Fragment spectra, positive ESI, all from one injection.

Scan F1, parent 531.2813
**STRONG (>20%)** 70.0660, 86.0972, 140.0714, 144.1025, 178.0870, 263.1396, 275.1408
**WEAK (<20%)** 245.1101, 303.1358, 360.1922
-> Likely formula C27H38N4O7 ([M+H]+, ion C27H39N4O7+). Eluted at 8.8 min.
Annotated peaks: 360.1922 C19H26N3O4+ (C8H13NO3 lost); 303.1358 C16H19N2O4+; 275.1408 C15H19N2O3+; 263.1396 C14H19N2O3+; 245.1101 C5H17N4O7+; 178.0870 C10H12NO2+; 144.1025 C7H14NO2+; 140.0714 C7H10NO2+; 86.0972 C5H12N+; 70.0660 C4H8N+

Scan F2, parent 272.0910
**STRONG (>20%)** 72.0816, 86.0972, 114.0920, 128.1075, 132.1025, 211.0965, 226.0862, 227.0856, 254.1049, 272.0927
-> Formula C15H13NO4 ([M+H]+), rings plus double bonds: 10. No structure assigned. Eluted at 8.8 min.

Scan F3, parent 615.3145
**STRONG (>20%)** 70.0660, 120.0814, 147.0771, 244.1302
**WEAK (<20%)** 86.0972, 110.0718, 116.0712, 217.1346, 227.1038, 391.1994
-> Likely formula C30H42N6O8 ([M+H]+, ion C30H43N6O8+). Eluted at 8.8 min.
Structure candidates for C30H42N6O8 [M+H]+, most likely first: CCC(C)C(NC(=O)C1CCC(=O)N1)C(=O)NC(Cc1ccccc1)C(=O)N1CCCC1C(=O)NC(CCC(N)=O)C(=O)O (in silico) (0.14); something else (0.86)
Annotated peaks: 244.1302 C10H18N3O4+; 227.1038 C10H15N2O4+; 147.0771 C5H11N2O3+; 120.0814 C8H10N+; 116.0712 C5H10NO2+; 86.0972 C5H12N+; 70.0660 C4H8N+

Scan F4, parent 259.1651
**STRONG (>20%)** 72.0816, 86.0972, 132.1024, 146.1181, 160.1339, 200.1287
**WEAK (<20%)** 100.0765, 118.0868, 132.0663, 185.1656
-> Likely formula C12H22N2O4 ([M+H]+, ion C12H23N2O4+). Class: Carboxylic acids and derivatives. Eluted at 8.9 min.
Annotated peaks: 200.1287 C10H18NO3+ (C2H5NO lost); 185.1656 C10H21N2O+ (C2H2O3 lost); 160.1339 C8H18NO2+ (C4H5NO2 lost); 146.1181 C7H16NO2+ (C5H7NO2 lost); 132.1024 C6H14NO2+ (C6H9NO2 lost); 132.0663 C5H10NO3+ (C7H13NO lost); 118.0868 C5H12NO2+ (C7H11NO2 lost); 100.0765 C5H10NO+ (C7H13NO3 lost); 86.0972 C5H12N+ (C7H11NO4 lost); 72.0816 C4H10N+ (C8H13NO4 lost)

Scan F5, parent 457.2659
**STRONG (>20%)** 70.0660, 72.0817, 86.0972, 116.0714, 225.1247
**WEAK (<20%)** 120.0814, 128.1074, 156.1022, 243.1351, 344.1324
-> Likely formula C21H36N4O7 ([M+H]+, ion C21H37N4O7+). Eluted at 8.9 min.
Annotated peaks: 243.1351 C11H19N2O4+; 225.1247 C11H17N2O3+; 156.1022 C8H14NO2+; 128.1074 C7H14NO+; 120.0814 C8H10N+; 116.0714 C5H10NO2+; 86.0972 C5H12N+; 72.0817 C4H10N+; 70.0660 C4H8N+

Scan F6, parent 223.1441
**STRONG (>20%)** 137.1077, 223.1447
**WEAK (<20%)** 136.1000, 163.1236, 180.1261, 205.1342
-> Ion formula C12H19N2O2+; adduct and structure open. Eluted at 8.9 min.
Annotated peaks: 223.1447 precursor; 205.1342 C12H17N2O+ (H2O lost); 137.1077 C8H13N2+ (C4H6O2 lost); 136.1000 C8H12N2+•

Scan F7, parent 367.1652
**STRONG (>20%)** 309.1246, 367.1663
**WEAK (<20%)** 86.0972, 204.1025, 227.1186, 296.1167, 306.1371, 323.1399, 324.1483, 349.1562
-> Likely formula C21H22N2O4 ([M+H]+, ion C21H23N2O4+). Eluted at 8.9 min.
Annotated peaks: 367.1663 precursor; 349.1562 C21H21N2O3+ (H2O lost); 324.1483 C19H20N2O3+•; 323.1399 C19H19N2O3+ (C2H4O lost); 309.1246 C18H17N2O3+ (C3H6O lost); 296.1167 C17H16N2O3+•; 227.1186 C14H15N2O+ (C7H8O3 lost); 204.1025 C12H14NO2+ (C9H9NO2 lost); 86.0972 C5H12N+

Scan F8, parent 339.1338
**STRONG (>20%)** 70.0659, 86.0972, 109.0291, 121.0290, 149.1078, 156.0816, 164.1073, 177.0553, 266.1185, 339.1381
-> Likely formula C19H18N2O4 ([M+H]+, ion C19H19N2O4+). Eluted at 8.9 min.
Annotated peaks: 339.1381 precursor; 266.1185 C17H16NO2+ (C2H3NO2 lost); 177.0553 C10H9O3+ (C9H10N2O lost); 164.1073 C10H14NO+ (C9H5NO3 lost); 156.0816 C11H10N+ (C8H9NO4 lost); 149.1078 C9H13N2+ (C10H6O4 lost); 121.0290 C7H5O2+; 109.0291 C6H5O2+; 86.0972 C5H12N+; 70.0659 C4H8N+

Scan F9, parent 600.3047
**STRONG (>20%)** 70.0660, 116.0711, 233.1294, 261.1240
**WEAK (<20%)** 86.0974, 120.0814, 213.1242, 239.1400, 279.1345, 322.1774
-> Ion formula C30H42N5O8+; adduct and structure open. Class: Polypeptides. Eluted at 8.9 min.
Annotated peaks: 322.1774 C16H24N3O4+; 279.1345 C14H19N2O4+; 261.1240 C14H17N2O3+; 239.1400 C12H19N2O3+; 233.1294 C13H17N2O2+; 213.1242 C10H17N2O3+; 120.0814 C8H10N+; 116.0711 C5H10NO2+; 86.0974 C5H12N+; 70.0660 C4H8N+

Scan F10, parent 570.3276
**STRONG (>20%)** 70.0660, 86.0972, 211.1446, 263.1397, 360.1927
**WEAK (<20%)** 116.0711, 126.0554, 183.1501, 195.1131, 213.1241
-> Likely formula C30H43N5O6 ([M+H]+, ion C30H44N5O6+). Eluted at 8.9 min.
Annotated peaks: 360.1927 C19H26N3O4+; 263.1397 C14H19N2O3+; 213.1241 C10H17N2O3+; 211.1446 C11H19N2O2+; 195.1131 C10H15N2O2+; 183.1501 C10H19N2O+; 126.0554 C6H8NO2+; 116.0711 C5H10NO2+; 86.0972 C5H12N+; 70.0660 C4H8N+

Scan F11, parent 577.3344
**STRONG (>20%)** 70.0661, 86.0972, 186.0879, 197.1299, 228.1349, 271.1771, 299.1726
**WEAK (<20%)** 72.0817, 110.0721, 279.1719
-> Likely formula C28H44N6O7 ([M+H]+, ion C28H45N6O7+). Eluted at 8.9 min.
Annotated peaks: 299.1726 C13H23N4O4+; 279.1719 C15H23N2O3+; 271.1771 C12H23N4O3+; 228.1349 C10H18N3O3+; 197.1299 C10H17N2O2+; 186.0879 C7H12N3O3+; 110.0721 C5H8N3+; 86.0972 C5H12N+; 72.0817 C4H10N+; 70.0661 C4H8N+

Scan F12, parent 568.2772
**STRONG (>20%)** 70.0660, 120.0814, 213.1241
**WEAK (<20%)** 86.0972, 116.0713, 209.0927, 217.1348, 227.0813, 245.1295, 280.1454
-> Likely formula C29H37N5O7 ([M+H]+, ion C29H38N5O7+). Eluted at 8.9 min.
Structure candidates for C29H37N5O7 [M+H]+, most likely first: O=C1CCC(C(=O)N2CCCC2C(=O)NC(Cc2ccccc2)C(=O)N2CCCC2C(=O)N2CCCC2C(=O)O)N1 (in silico) (0.21); something else (0.79)
Annotated peaks: 280.1454 C17H18N3O+; 245.1295 C14H17N2O2+; 217.1348 C13H17N2O+; 213.1241 C10H17N2O3+; 209.0927 C10H13N2O3+; 120.0814 C8H10N+; 116.0713 C5H10NO2+; 86.0972 C5H12N+; 70.0660 C4H8N+

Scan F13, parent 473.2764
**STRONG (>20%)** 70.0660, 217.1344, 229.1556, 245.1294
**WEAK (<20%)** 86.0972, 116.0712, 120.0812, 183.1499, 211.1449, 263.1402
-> Likely formula C25H36N4O5 ([M+H]+, ion C25H37N4O5+). Eluted at 8.9 min.
Structure candidates for C25H36N4O5 [M+H]+, most likely first: CCC(C)C(NC(=O)C1CCCN1C(=O)C(Cc1ccccc1)NC(=O)C1CCCN1)C(=O)O (in silico) (0.16); CC(C)CC(NC(=O)C1CCCN1C(=O)C(Cc1ccccc1)NC(=O)C1CCCN1)C(=O)O (in silico) (0.05); something else (0.79)
Annotated peaks: 263.1402 C14H19N2O3+; 245.1294 C14H17N2O2+; 229.1556 C11H21N2O3+; 217.1344 C13H17N2O+; 211.1449 C11H19N2O2+; 183.1499 C10H19N2O+; 120.0812 C8H10N+; 116.0712 C5H10NO2+; 86.0972 C5H12N+; 70.0660 C4H8N+

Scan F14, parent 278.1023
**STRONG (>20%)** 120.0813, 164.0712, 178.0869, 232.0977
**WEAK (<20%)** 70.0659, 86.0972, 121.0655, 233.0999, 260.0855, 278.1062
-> Likely formula C14H15NO5 ([M+H]+, ion C14H16NO5+). Eluted at 8.9 min.
Annotated peaks: 278.1062 precursor; 232.0977 C13H14NO3+ (CH2O2 lost); 178.0869 C10H12NO2+ (C4H4O3 lost); 164.0712 C9H10NO2+ (C5H6O3 lost); 121.0655 C8H9O+ (C6H7NO4 lost); 120.0813 C8H10N+ (C6H6O5 lost); 70.0659 C4H8N+

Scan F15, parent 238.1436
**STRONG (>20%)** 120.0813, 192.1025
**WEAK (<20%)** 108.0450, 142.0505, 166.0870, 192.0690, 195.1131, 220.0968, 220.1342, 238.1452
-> Likely formula C13H19NO3 ([M+H]+, ion C13H20NO3+). Eluted at 8.9 min.
Annotated peaks: 238.1452 precursor; 220.1342 C13H18NO2+ (H2O lost); 192.1025 C11H14NO2+ (C2H6O lost); 166.0870 C9H12NO2+ (C4H8O lost); 142.0505 C6H8NO3+ (C7H12 lost); 120.0813 C8H10N+ (C5H10O3 lost); 108.0450 C6H6NO+ (C7H14O2 lost)

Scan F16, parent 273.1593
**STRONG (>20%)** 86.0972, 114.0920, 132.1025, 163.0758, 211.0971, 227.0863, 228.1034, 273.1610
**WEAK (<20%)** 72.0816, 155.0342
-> Likely formula C16H20N2O2 ([M+H]+, ion C16H21N2O2+). Eluted at 8.9 min.
Annotated peaks: 273.1610 precursor; 228.1034 C14H14NO2+ (C2H7N lost); 163.0758 C10H11O2+ (C6H10N2 lost); 132.1025 C6H14NO2+ (C10H7N lost); 114.0920 C6H12NO+ (C10H9NO lost); 86.0972 C5H12N+ (C11H9NO2 lost); 72.0816 C4H10N+

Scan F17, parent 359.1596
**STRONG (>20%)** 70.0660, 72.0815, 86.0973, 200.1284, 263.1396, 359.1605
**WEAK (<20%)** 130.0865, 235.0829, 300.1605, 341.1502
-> Best ion formula, uncertain: C19H23N2O5+. This ion alone may not settle the call. Eluted at 8.9 min.
Annotated peaks: 359.1605 precursor; 341.1502 C19H21N2O4+ (H2O lost); 300.1605 C18H22NO3+ (CHNO2 lost); 263.1396 C14H19N2O3+ (C5H4O2 lost); 200.1284 C10H18NO3+ (C9H5NO2 lost); 130.0865 C6H12NO2+; 86.0973 C5H12N+; 72.0815 C4H10N+; 70.0660 C4H8N+

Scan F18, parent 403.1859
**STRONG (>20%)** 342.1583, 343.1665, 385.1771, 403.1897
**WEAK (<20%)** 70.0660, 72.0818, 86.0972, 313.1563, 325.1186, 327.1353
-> Likely formula C21H26N2O6 ([M+H]+, ion C21H27N2O6+). Eluted at 8.9 min.
Annotated peaks: 403.1897 precursor; 385.1771 C21H25N2O5+ (H2O lost); 343.1665 C19H23N2O4+ (C2H4O2 lost); 342.1583 C19H22N2O4+•; 327.1353 C18H19N2O4+ (C3H8O2 lost); 325.1186 C18H17N2O4+ (C3H10O2 lost); 313.1563 C18H21N2O3+ (C3H6O3 lost); 86.0972 C5H12N+; 72.0818 C4H10N+; 70.0660 C4H8N+

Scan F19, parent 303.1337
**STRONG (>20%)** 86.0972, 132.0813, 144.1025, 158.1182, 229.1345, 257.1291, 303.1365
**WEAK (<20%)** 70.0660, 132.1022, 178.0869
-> Best ion formula, uncertain: C16H19N2O4+. Eluted at 9.0 min.
Annotated peaks: 303.1365 precursor; 257.1291 C15H17N2O2+ (CH2O2 lost); 229.1345 C14H17N2O+ (C2H2O3 lost); 178.0869 C10H12NO2+ (C6H7NO2 lost); 144.1025 C7H14NO2+ (C9H5NO2 lost); 132.1022 C6H14NO2+ (C10H5NO2 lost); 132.0813 C9H10N+ (C7H9NO4 lost); 86.0972 C5H12N+; 70.0660 C4H8N+

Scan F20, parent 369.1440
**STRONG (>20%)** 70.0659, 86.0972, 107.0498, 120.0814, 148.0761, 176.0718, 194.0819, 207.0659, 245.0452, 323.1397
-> Formula C20H20N2O5 ([M+H]+), rings plus double bonds: 12. No structure assigned. Eluted at 9.0 min.
Annotated peaks: 323.1397 C19H19N2O3+ (CH2O2 lost); 245.0452 C13H9O5+ (C7H12N2 lost); 207.0659 C11H11O4+ (C9H10N2O lost); 194.0819 C10H12NO3+ (C10H9NO2 lost); 176.0718 C10H10NO2+ (C10H11NO3 lost); 148.0761 C9H10NO+; 120.0814 C8H10N+; 107.0498 C7H7O+; 86.0972 C5H12N+; 70.0659 C4H8N+

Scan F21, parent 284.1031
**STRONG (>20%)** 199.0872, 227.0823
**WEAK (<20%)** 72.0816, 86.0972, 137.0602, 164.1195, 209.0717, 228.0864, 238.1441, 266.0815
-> Likely formula C15H13N3O3 ([M+H]+, ion C15H14N3O3+). Eluted at 9.0 min.
Annotated peaks: 227.0823 C13H11N2O2+ (C2H3NO lost); 209.0717 C13H9N2O+ (C2H5NO2 lost); 199.0872 C12H11N2O+ (C3H3NO2 lost); 137.0602 C8H9O2+ (C7H5N3O lost)

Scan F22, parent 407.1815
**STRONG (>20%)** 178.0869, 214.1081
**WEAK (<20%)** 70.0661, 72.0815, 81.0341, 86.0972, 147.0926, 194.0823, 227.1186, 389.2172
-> Likely formula C20H26N2O7 ([M+H]+, ion C20H27N2O7+). Eluted at 9.0 min.
Annotated peaks: 227.1186 C14H15N2O+ (C6H12O6 lost); 214.1081 C10H16NO4+ (C10H11NO3 lost); 194.0823 C10H12NO3+; 178.0869 C10H12NO2+; 147.0926 C9H11N2+; 86.0972 C5H12N+; 81.0341 C5H5O+; 72.0815 C4H10N+; 70.0661 C4H8N+

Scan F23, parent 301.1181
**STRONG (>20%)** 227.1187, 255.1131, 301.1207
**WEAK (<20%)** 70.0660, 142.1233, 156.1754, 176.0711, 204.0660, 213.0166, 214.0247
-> Likely formula C16H16N2O4 ([M+H]+, ion C16H17N2O4+). Eluted at 9.0 min.
Annotated peaks: 301.1207 precursor; 255.1131 C15H15N2O2+ (CH2O2 lost); 227.1187 C14H15N2O+ (C2H2O3 lost); 204.0660 C11H10NO3+ (C5H7NO lost); 176.0711 C10H10NO2+ (C6H7NO2 lost); 70.0660 C4H8N+

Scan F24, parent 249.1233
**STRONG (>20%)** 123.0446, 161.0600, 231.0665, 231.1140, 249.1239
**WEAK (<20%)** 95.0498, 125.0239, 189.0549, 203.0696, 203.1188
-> Ion formula C13H17N2O3+; adduct and structure open. Eluted at 9.0 min.
Annotated peaks: 249.1239 precursor; 231.1140 C13H15N2O2+ (H2O lost); 203.1188 C12H15N2O+ (CH2O2 lost); 189.0549 C11H9O3+ (C2H8N2 lost); 161.0600 C10H9O2+ (C3H8N2O lost); 125.0239 C6H5O3+ (C7H12N2 lost); 123.0446 C7H7O2+ (C6H10N2O lost); 95.0498 C6H7O+ (C7H10N2O2 lost)

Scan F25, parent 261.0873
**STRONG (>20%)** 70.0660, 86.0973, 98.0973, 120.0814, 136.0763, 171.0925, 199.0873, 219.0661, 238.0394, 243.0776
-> Ion formula C13H13N2O4+; adduct and structure open. Eluted at 9.0 min.
Annotated peaks: 243.0776 C13H11N2O3+ (H2O lost); 219.0661 C12H11O4+ (CH2N2 lost); 199.0873 C12H11N2O+ (CH2O3 lost); 171.0925 C11H11N2+ (C2H2O4 lost); 136.0763 C8H10NO+ (C5H3NO3 lost); 120.0814 C8H10N+ (C5H3NO4 lost); 70.0660 C4H8N+ (C9H5NO4 lost)

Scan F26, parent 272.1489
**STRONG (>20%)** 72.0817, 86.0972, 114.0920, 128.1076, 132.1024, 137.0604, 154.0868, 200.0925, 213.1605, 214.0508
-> Best ion formula, uncertain: C13H22NO5+. Eluted at 9.0 min.
Annotated peaks: 200.0925 C9H14NO4+ (C4H8O lost); 154.0868 C8H12NO2+ (C5H10O3 lost); 137.0604 C8H9O2+ (C5H13NO3 lost); 132.1024 C6H14NO2+ (C7H8O3 lost); 128.1076 C7H14NO+ (C6H8O4 lost); 114.0920 C6H12NO+ (C7H10O4 lost); 86.0972 C5H12N+ (C8H10O5 lost); 72.0817 C4H10N+

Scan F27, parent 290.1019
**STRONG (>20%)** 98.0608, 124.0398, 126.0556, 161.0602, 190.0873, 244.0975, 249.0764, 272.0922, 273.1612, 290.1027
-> Ion formula C15H16NO5+; adduct and structure open. Eluted at 9.0 min.
Annotated peaks: 290.1027 precursor; 272.0922 C15H14NO4+ (H2O lost); 249.0764 C13H13O5+ (C2H3N lost); 244.0975 C14H14NO3+ (CH2O2 lost); 190.0873 C11H12NO2+ (C4H4O3 lost); 161.0602 C10H9O2+ (C5H7NO3 lost); 126.0556 C6H8NO2+ (C9H8O3 lost); 124.0398 C6H6NO2+ (C9H10O3 lost); 98.0608 C5H8NO+ (C10H8O4 lost)

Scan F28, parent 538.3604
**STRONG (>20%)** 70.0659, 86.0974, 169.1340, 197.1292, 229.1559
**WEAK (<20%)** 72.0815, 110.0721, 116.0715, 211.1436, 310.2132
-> Likely formula C27H47N5O6 ([M+H]+, ion C27H48N5O6+). Eluted at 9.1 min.
Structure candidates for C27H47N5O6 [M+H]+, most likely first: CCC(C)C(NC(=O)C1CCCN1C(=O)C(CC(C)C)NC(=O)C(NC(=O)C1CCCN1)C(C)C)C(=O)O (in silico) (0.07); CCC(C)C(N)C(=O)N1CCCC1C(=O)NC(C(=O)N1CCCC1C(=O)NC(CC(C)C)C(=O)O)C(C)C (in silico) (0.03); something else (0.90)
Annotated peaks: 310.2132 C16H28N3O3+; 229.1559 C11H21N2O3+; 197.1292 C10H17N2O2+; 169.1340 C9H17N2O+; 116.0715 C5H10NO2+; 110.0721 C5H8N3+; 86.0974 C5H12N+; 72.0815 C4H10N+; 70.0659 C4H8N+

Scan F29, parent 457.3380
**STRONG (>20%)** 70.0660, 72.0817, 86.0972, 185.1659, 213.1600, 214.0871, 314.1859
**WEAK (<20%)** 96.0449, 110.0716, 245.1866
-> Likely formula C23H44N4O5 ([M+H]+, ion C23H45N4O5+). Eluted at 9.1 min.
Annotated peaks: 314.1859 C15H26N2O5+•; 245.1866 C12H25N2O3+; 214.0871 C13H12NO2+; 213.1600 C11H21N2O2+; 185.1659 C10H21N2O+; 110.0716 C5H8N3+; 96.0449 C5H6NO+; 86.0972 C5H12N+; 72.0817 C4H10N+; 70.0660 C4H8N+

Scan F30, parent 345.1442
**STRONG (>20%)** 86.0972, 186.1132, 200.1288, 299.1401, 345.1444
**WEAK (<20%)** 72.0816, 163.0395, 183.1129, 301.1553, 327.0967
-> Best ion formula, uncertain: C18H21N2O5+. Eluted at 9.1 min.
Annotated peaks: 345.1444 precursor; 301.1553 C17H21N2O3+ (CO2 lost); 299.1401 C17H19N2O3+ (CH2O2 lost); 186.1132 C9H16NO3+ (C9H5NO2 lost); 183.1129 C9H15N2O2+ (C9H6O3 lost); 163.0395 C9H7O3+ (C9H14N2O2 lost); 86.0972 C5H12N+; 72.0816 C4H10N+

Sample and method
Source given for the study: cereal vinegar sediment (food)
Mass spectrometer: Q Exactive HF-X
Method: positive mode, HSS T3, Q Exactive HF-X
Extract: 80% methanol
Material: cereal vinegar sediment
Study: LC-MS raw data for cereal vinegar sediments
